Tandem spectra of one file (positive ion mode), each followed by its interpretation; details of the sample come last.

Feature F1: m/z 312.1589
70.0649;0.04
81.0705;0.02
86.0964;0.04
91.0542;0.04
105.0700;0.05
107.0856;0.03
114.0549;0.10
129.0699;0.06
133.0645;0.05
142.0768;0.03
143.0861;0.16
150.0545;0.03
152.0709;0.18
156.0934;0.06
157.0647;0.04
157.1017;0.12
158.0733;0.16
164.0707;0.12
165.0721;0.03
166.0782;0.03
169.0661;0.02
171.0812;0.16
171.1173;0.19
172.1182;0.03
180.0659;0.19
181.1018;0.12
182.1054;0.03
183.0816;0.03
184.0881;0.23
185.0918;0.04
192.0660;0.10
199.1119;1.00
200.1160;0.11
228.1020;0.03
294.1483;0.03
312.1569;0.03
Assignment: The ion is C19H22NO3+. Elutes at 13.0 min.
Peaks:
- 312.1569 C19H22NO3+ (precursor)
- 199.1119 C14H15O+
- 192.0660 C10H10NO3+
- 184.0881 C13H12O+•
- 181.1018 C14H13+
- 180.0659 C9H10NO3+
- 171.1173 C13H15+
- 171.0812 C12H11O+
- 164.0707 C9H10NO2+
- 158.0733 C11H10O+•
- 157.1017 C12H13+
- 157.0647 C11H9O+
- 152.0709 C8H10NO2+
- 143.0861 C11H11+
- 133.0645 C9H9O+
- 129.0699 C10H9+
- 114.0549 C5H8NO2+
- 105.0700 C8H9+
- 86.0964 C5H12N+
- 70.0649 C4H8N+

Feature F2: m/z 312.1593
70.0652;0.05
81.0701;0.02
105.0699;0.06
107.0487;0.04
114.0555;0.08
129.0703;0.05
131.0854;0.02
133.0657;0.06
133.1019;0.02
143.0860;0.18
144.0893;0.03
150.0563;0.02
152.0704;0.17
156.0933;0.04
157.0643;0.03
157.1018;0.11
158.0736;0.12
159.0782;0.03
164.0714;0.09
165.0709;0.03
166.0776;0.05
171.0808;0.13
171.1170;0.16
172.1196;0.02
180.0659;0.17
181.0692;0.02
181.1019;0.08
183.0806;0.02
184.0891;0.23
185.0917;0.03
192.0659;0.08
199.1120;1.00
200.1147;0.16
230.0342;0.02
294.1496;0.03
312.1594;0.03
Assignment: The ion is C19H22NO3+. Elutes at 13.1 min.
Peaks:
- 312.1594 C19H22NO3+ (precursor)
- 199.1120 C14H15O+
- 192.0659 C10H10NO3+
- 184.0891 C13H12O+•
- 181.1019 C14H13+
- 180.0659 C9H10NO3+
- 171.1170 C13H15+
- 171.0808 C12H11O+
- 164.0714 C9H10NO2+
- 158.0736 C11H10O+•
- 157.1018 C12H13+
- 152.0704 C8H10NO2+
- 143.0860 C11H11+
- 133.0657 C9H9O+
- 129.0703 C10H9+
- 114.0555 C5H8NO2+
- 107.0487 C7H7O+
- 105.0699 C8H9+
- 70.0652 C4H8N+

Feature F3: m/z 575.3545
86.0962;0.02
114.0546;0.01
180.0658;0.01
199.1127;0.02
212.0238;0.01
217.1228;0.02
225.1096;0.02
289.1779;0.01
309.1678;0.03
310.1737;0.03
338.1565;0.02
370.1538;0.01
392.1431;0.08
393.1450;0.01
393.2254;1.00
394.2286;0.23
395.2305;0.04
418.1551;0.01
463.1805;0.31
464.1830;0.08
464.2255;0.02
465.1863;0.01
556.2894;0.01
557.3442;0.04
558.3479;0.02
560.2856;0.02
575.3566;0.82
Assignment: C31H52NaO8+; most likely C31H52O8 as [M+Na]+. No structure assigned. Elutes at 13.1 min.
Peaks:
- 575.3566 C31H52NaO8+ (precursor)
- 557.3442 C31H50NaO7+
- 393.2254 C20H34NaO6+

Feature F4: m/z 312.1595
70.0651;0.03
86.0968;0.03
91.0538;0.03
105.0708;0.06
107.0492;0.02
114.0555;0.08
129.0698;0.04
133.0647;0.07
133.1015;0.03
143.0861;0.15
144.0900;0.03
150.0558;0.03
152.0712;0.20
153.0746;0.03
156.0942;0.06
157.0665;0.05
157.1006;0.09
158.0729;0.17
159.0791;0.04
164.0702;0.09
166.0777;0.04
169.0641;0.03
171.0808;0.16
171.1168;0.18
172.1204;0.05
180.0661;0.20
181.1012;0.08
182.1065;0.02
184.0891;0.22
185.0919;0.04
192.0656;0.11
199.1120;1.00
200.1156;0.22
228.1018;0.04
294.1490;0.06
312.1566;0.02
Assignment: The ion is C19H22NO3+. Elutes at 13.1 min.
Peaks:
- 312.1566 C19H22NO3+ (precursor)
- 294.1490 C19H20NO2+
- 228.1018 C14H14NO2+
- 199.1120 C14H15O+
- 192.0656 C10H10NO3+
- 184.0891 C13H12O+•
- 181.1012 C14H13+
- 180.0661 C9H10NO3+
- 171.1168 C13H15+
- 171.0808 C12H11O+
- 164.0702 C9H10NO2+
- 158.0729 C11H10O+•
- 157.1006 C12H13+
- 152.0712 C8H10NO2+
- 143.0861 C11H11+
- 133.0647 C9H9O+
- 129.0698 C10H9+
- 114.0555 C5H8NO2+
- 105.0708 C8H9+

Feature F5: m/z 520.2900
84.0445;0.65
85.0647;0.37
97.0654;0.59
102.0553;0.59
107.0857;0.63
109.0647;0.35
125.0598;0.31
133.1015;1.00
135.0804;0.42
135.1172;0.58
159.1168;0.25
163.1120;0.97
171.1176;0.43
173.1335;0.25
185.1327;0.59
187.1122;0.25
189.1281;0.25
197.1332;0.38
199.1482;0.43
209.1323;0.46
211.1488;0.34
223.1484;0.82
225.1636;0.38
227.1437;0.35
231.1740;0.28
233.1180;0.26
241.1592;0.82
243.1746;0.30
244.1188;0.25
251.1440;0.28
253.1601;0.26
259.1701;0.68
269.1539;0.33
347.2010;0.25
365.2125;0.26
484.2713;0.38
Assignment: Ion formula probably C28H42NO8+. Elutes at 13.1 min.
Peaks:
- 484.2713 C28H38NO6+
- 269.1539 C18H21O2+
- 259.1701 C17H23O2+
- 253.1601 C18H21O+
- 251.1440 C18H19O+
- 244.1188 C11H18NO5+
- 243.1746 C17H23O+
- 241.1592 C17H21O+
- 233.1180 C14H17O3+
- 231.1740 C16H23O+
- 227.1437 C16H19O+
- 225.1636 C17H21+
- 223.1484 C17H19+
- 211.1488 C16H19+
- 209.1323 C16H17+
- 199.1482 C15H19+
- 197.1332 C15H17+
- 189.1281 C13H17O+
- 187.1122 C13H15O+
- 185.1327 C14H17+
- 173.1335 C13H17+
- 171.1176 C13H15+
- 163.1120 C11H15O+
- 159.1168 C12H15+
- 135.1172 C10H15+
- 135.0804 C9H11O+
- 133.1015 C10H13+
- 125.0598 C7H9O2+
- 109.0647 C7H9O+
- 107.0857 C8H11+
- 102.0553 C4H8NO2+
- 97.0654 C6H9O+
- 85.0647 C5H9O+
- 84.0445 C4H6NO+

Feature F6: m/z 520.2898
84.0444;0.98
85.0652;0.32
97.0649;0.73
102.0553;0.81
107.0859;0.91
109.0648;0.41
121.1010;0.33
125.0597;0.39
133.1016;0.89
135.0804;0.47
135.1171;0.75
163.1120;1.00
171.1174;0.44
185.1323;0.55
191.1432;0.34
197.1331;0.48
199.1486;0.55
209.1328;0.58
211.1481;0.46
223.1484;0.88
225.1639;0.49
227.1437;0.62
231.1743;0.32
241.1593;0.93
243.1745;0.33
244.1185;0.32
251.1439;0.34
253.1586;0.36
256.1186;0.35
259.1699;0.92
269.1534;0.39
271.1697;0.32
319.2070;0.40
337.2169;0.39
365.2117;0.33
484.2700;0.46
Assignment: Ion formula probably C28H42NO8+. Elutes at 13.2 min.
Peaks:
- 484.2700 C28H38NO6+
- 337.2169 C23H29O2+
- 271.1697 C18H23O2+
- 269.1534 C18H21O2+
- 259.1699 C17H23O2+
- 256.1186 C12H18NO5+
- 253.1586 C18H21O+
- 251.1439 C18H19O+
- 244.1185 C11H18NO5+
- 243.1745 C17H23O+
- 241.1593 C17H21O+
- 231.1743 C16H23O+
- 227.1437 C16H19O+
- 225.1639 C17H21+
- 223.1484 C17H19+
- 211.1481 C16H19+
- 209.1328 C16H17+
- 199.1486 C15H19+
- 197.1331 C15H17+
- 191.1432 C13H19O+
- 185.1323 C14H17+
- 171.1174 C13H15+
- 163.1120 C11H15O+
- 135.1171 C10H15+
- 135.0804 C9H11O+
- 133.1016 C10H13+
- 125.0597 C7H9O2+
- 121.1010 C9H13+
- 109.0648 C7H9O+
- 107.0859 C8H11+
- 102.0553 C4H8NO2+
- 97.0649 C6H9O+
- 85.0652 C5H9O+
- 84.0444 C4H6NO+

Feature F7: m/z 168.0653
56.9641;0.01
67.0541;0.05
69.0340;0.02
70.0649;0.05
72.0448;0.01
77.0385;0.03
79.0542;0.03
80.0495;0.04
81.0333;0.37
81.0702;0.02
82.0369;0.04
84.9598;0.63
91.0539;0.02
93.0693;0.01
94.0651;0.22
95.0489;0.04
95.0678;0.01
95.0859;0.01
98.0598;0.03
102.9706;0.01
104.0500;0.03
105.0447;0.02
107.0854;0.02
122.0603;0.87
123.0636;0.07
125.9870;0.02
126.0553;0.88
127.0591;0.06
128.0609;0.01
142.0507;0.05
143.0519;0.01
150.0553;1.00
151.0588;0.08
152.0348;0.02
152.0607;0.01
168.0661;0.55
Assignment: C8H10NO3+; most likely C8H9NO3 as [M+H]+. No structure assigned. Elutes at 13.3 min.
Chance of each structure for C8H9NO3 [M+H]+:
- 2-acetyl-3-hydroxy-1-methylpyridin-4-one, CC(=O)c1c(O)c(=O)ccn1C (0.06)
- Pyridoxal, Cc1ncc(CO)c(C=O)c1O (0.05)
- something else (0.89)
Peaks:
- 168.0661 C8H10NO3+ (precursor)
- 150.0553 C8H8NO2+
- 142.0507 C6H8NO3+
- 126.0553 C6H8NO2+
- 122.0603 C7H8NO+
- 95.0489 C6H7O+
- 94.0651 C6H8N+
- 81.0333 C5H5O+
- 80.0495 C5H6N+
- 70.0649 C4H8N+
- 67.0541 C5H7+

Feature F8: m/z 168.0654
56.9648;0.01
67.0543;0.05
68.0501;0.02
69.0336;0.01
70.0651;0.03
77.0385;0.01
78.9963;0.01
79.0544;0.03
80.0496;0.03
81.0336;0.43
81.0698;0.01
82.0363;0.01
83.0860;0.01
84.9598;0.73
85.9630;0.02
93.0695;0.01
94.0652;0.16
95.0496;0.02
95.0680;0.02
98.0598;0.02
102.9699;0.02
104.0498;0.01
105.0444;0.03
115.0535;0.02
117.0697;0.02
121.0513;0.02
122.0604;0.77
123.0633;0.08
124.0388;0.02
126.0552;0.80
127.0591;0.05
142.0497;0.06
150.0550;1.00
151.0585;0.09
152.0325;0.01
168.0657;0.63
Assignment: C8H10NO3+; most likely C8H9NO3 as [M+H]+. No structure assigned. Elutes at 13.3 min.
Chance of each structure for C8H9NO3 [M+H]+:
- 2-acetyl-3-hydroxy-1-methylpyridin-4-one, CC(=O)c1c(O)c(=O)ccn1C (0.06)
- Pyridoxal, Cc1ncc(CO)c(C=O)c1O (0.05)
- something else (0.89)
Peaks:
- 168.0657 C8H10NO3+ (precursor)
- 150.0550 C8H8NO2+
- 142.0497 C6H8NO3+
- 126.0552 C6H8NO2+
- 122.0604 C7H8NO+
- 94.0652 C6H8N+
- 81.0336 C5H5O+
- 67.0543 C5H7+

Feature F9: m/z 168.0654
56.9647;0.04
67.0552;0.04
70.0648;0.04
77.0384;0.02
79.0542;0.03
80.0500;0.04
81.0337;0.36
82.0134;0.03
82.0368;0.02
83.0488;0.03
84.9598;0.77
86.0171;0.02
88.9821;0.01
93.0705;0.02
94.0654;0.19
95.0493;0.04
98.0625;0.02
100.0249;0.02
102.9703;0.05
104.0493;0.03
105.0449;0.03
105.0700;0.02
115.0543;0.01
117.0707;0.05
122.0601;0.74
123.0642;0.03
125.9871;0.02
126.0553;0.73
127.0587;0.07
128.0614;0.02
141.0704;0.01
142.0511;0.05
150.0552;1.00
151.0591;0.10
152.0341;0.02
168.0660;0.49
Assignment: C8H10NO3+; most likely C8H9NO3 as [M+H]+. No structure assigned. Elutes at 13.3 min.
Peaks:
- 168.0660 C8H10NO3+ (precursor)
- 150.0552 C8H8NO2+
- 126.0553 C6H8NO2+
- 122.0601 C7H8NO+
- 94.0654 C6H8N+
- 81.0337 C5H5O+
- 70.0648 C4H8N+

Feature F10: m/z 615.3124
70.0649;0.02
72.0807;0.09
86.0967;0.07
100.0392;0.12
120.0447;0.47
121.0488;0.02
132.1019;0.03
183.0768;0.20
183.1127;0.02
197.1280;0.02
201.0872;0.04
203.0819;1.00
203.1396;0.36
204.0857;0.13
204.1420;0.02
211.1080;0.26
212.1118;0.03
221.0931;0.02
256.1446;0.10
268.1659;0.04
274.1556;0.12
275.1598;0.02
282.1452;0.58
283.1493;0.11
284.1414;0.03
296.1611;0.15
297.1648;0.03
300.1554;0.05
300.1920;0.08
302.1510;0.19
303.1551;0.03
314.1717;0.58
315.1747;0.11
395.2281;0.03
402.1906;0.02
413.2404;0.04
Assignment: C30H43N6O8+; most likely C30H42N6O8 as [M+H]+. No structure assigned. Elutes at 13.3 min.
Peaks:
- 413.2404 C19H33N4O6+
- 314.1717 C14H24N3O5+
- 302.1510 C16H20N3O3+
- 300.1920 C14H26N3O4+
- 300.1554 C13H22N3O5+
- 296.1611 C14H22N3O4+
- 282.1452 C13H20N3O4+
- 274.1556 C15H20N3O2+
- 256.1446 C15H18N3O+
- 211.1080 C10H15N2O3+
- 203.1396 C9H19N2O3+
- 203.0819 C11H11N2O2+
- 183.0768 C8H11N2O3+
- 120.0447 C7H6NO+
- 100.0392 C4H6NO2+
- 86.0967 C5H12N+
- 72.0807 C4H10N+

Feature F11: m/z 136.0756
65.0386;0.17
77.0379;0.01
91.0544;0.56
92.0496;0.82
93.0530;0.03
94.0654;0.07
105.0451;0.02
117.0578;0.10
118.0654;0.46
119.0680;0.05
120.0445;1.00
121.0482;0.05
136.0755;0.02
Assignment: The ion is C8H10NO+. Elutes at 13.3 min.
Peaks:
- 136.0755 C8H10NO+ (precursor)
- 120.0445 C7H6NO+
- 118.0654 C8H8N+
- 94.0654 C6H8N+
- 92.0496 C6H6N+
- 91.0544 C7H7+
- 65.0386 C5H5+

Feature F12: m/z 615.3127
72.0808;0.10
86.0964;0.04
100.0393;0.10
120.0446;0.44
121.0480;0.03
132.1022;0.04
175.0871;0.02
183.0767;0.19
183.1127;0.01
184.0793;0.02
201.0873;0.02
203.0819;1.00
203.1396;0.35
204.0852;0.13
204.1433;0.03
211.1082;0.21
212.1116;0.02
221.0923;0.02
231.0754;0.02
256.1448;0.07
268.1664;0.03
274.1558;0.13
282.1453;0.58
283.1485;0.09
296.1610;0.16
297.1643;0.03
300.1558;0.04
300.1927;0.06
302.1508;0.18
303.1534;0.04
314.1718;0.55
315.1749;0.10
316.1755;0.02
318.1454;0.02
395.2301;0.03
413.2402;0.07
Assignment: C30H43N6O8+; most likely C30H42N6O8 as [M+H]+. No structure assigned. Elutes at 13.4 min.
Peaks:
- 413.2402 C19H33N4O6+
- 314.1718 C14H24N3O5+
- 302.1508 C16H20N3O3+
- 300.1927 C14H26N3O4+
- 300.1558 C13H22N3O5+
- 296.1610 C14H22N3O4+
- 282.1453 C13H20N3O4+
- 274.1558 C15H20N3O2+
- 256.1448 C15H18N3O+
- 211.1082 C10H15N2O3+
- 203.1396 C9H19N2O3+
- 203.0819 C11H11N2O2+
- 183.0767 C8H11N2O3+
- 120.0446 C7H6NO+
- 100.0393 C4H6NO2+
- 86.0964 C5H12N+
- 72.0808 C4H10N+

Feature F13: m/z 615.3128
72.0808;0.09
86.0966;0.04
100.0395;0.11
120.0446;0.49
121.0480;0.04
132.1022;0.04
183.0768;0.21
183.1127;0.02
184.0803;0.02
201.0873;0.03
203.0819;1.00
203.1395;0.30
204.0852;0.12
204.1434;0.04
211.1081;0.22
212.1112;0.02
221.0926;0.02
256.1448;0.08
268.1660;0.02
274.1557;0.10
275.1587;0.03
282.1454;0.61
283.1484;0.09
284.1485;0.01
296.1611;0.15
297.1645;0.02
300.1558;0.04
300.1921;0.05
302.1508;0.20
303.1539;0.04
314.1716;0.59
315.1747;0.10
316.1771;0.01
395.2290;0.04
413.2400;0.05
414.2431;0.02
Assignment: C30H43N6O8+; most likely C30H42N6O8 as [M+H]+. No structure assigned. Elutes at 13.4 min.
Peaks:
- 413.2400 C19H33N4O6+
- 314.1716 C14H24N3O5+
- 302.1508 C16H20N3O3+
- 300.1921 C14H26N3O4+
- 300.1558 C13H22N3O5+
- 296.1611 C14H22N3O4+
- 282.1454 C13H20N3O4+
- 274.1557 C15H20N3O2+
- 256.1448 C15H18N3O+
- 211.1081 C10H15N2O3+
- 203.1395 C9H19N2O3+
- 203.0819 C11H11N2O2+
- 183.0768 C8H11N2O3+
- 120.0446 C7H6NO+
- 100.0395 C4H6NO2+
- 86.0966 C5H12N+
- 72.0808 C4H10N+

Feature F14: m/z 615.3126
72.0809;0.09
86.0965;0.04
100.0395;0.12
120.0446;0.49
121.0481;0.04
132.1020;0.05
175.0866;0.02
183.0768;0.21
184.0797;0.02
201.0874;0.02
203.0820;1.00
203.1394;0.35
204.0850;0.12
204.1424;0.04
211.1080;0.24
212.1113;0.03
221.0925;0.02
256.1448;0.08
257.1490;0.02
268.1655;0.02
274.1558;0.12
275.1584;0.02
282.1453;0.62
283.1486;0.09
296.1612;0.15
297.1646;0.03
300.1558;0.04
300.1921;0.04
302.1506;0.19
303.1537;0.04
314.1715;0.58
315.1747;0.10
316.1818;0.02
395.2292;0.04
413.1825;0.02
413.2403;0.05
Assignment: C30H43N6O8+; most likely C30H42N6O8 as [M+H]+. No structure assigned. Elutes at 13.4 min.
Peaks:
- 413.2403 C19H33N4O6+
- 314.1715 C14H24N3O5+
- 302.1506 C16H20N3O3+
- 296.1612 C14H22N3O4+
- 282.1453 C13H20N3O4+
- 274.1558 C15H20N3O2+
- 256.1448 C15H18N3O+
- 211.1080 C10H15N2O3+
- 203.1394 C9H19N2O3+
- 203.0820 C11H11N2O2+
- 183.0768 C8H11N2O3+
- 132.1020 C6H14NO2+
- 120.0446 C7H6NO+
- 100.0395 C4H6NO2+
- 86.0965 C5H12N+
- 72.0809 C4H10N+

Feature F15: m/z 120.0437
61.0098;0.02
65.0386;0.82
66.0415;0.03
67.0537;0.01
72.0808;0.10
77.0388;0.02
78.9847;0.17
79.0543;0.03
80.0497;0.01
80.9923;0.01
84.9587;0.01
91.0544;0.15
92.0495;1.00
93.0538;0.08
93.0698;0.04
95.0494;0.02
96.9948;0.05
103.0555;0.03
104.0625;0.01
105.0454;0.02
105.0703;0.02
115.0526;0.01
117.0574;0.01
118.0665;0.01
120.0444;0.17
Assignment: The ion is C7H6NO+. Elutes at 13.5 min.
Peaks:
- 120.0444 C7H6NO+ (precursor)
- 92.0495 C6H6N+
- 65.0386 C5H5+

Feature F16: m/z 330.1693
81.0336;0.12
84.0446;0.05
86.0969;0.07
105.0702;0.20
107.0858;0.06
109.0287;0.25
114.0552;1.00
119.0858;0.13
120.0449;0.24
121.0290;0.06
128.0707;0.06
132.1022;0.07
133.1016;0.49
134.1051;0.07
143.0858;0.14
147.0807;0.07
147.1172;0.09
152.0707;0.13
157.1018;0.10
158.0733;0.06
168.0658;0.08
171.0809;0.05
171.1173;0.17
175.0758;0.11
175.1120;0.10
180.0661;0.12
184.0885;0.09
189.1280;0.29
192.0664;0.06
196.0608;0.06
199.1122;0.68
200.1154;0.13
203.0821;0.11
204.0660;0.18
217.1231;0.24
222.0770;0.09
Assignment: The ion is C19H24NO4+. Elutes at 13.5 min.
Peaks:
- 222.0770 C11H12NO4+
- 217.1231 C14H17O2+
- 204.0660 C11H10NO3+
- 199.1122 C14H15O+
- 196.0608 C9H10NO4+
- 192.0664 C10H10NO3+
- 189.1280 C13H17O+
- 180.0661 C9H10NO3+
- 175.1120 C12H15O+
- 175.0758 C11H11O2+
- 171.1173 C13H15+
- 171.0809 C12H11O+
- 168.0658 C8H10NO3+
- 157.1018 C12H13+
- 152.0707 C8H10NO2+
- 147.1172 C11H15+
- 147.0807 C10H11O+
- 143.0858 C11H11+
- 133.1016 C10H13+
- 132.1022 C6H14NO2+
- 128.0707 C6H10NO2+
- 121.0290 C7H5O2+
- 120.0449 C7H6NO+
- 119.0858 C9H11+
- 114.0552 C5H8NO2+
- 109.0287 C6H5O2+
- 107.0858 C8H11+
- 105.0702 C8H9+
- 86.0969 C5H12N+
- 84.0446 C4H6NO+
- 81.0336 C5H5O+

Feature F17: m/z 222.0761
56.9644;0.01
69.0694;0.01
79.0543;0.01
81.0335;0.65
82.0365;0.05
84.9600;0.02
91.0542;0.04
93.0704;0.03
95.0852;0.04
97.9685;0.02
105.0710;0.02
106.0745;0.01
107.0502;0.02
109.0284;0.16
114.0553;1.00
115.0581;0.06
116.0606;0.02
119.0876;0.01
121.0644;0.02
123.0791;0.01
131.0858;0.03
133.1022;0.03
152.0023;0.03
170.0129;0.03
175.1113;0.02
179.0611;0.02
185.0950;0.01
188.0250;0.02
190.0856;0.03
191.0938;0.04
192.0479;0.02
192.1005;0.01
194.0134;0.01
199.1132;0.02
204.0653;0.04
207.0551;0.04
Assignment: C11H12NO4+; most likely C11H11NO4 as [M+H]+. No structure assigned. Elutes at 13.5 min.
Peaks:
- 114.0553 C5H8NO2+
- 109.0284 C6H5O2+
- 91.0542 C7H7+
- 81.0335 C5H5O+

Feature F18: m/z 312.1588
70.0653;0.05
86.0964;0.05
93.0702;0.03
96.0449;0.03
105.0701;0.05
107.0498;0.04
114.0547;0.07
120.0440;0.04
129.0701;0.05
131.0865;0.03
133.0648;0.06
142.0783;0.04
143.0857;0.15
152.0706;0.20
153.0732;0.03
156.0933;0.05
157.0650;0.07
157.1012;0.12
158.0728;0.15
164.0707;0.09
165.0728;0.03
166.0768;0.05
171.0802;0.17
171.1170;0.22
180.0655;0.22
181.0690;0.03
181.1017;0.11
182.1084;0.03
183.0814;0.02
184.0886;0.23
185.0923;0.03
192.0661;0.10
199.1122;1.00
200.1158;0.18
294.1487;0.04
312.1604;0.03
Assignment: The ion is C19H22NO3+. Elutes at 13.6 min.
Peaks:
- 312.1604 C19H22NO3+ (precursor)
- 199.1122 C14H15O+
- 192.0661 C10H10NO3+
- 184.0886 C13H12O+•
- 181.1017 C14H13+
- 180.0655 C9H10NO3+
- 171.1170 C13H15+
- 171.0802 C12H11O+
- 164.0707 C9H10NO2+
- 158.0728 C11H10O+•
- 157.1012 C12H13+
- 157.0650 C11H9O+
- 152.0706 C8H10NO2+
- 143.0857 C11H11+
- 133.0648 C9H9O+
- 129.0701 C10H9+
- 114.0547 C5H8NO2+
- 107.0498 C7H7O+
- 105.0701 C8H9+
- 86.0964 C5H12N+
- 70.0653 C4H8N+

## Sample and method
Organism or sample type: Streptomyces
Acquired on: maXis
Preparation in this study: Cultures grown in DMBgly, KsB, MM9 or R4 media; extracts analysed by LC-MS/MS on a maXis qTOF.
Medium: R4
Strain: DH12
Project: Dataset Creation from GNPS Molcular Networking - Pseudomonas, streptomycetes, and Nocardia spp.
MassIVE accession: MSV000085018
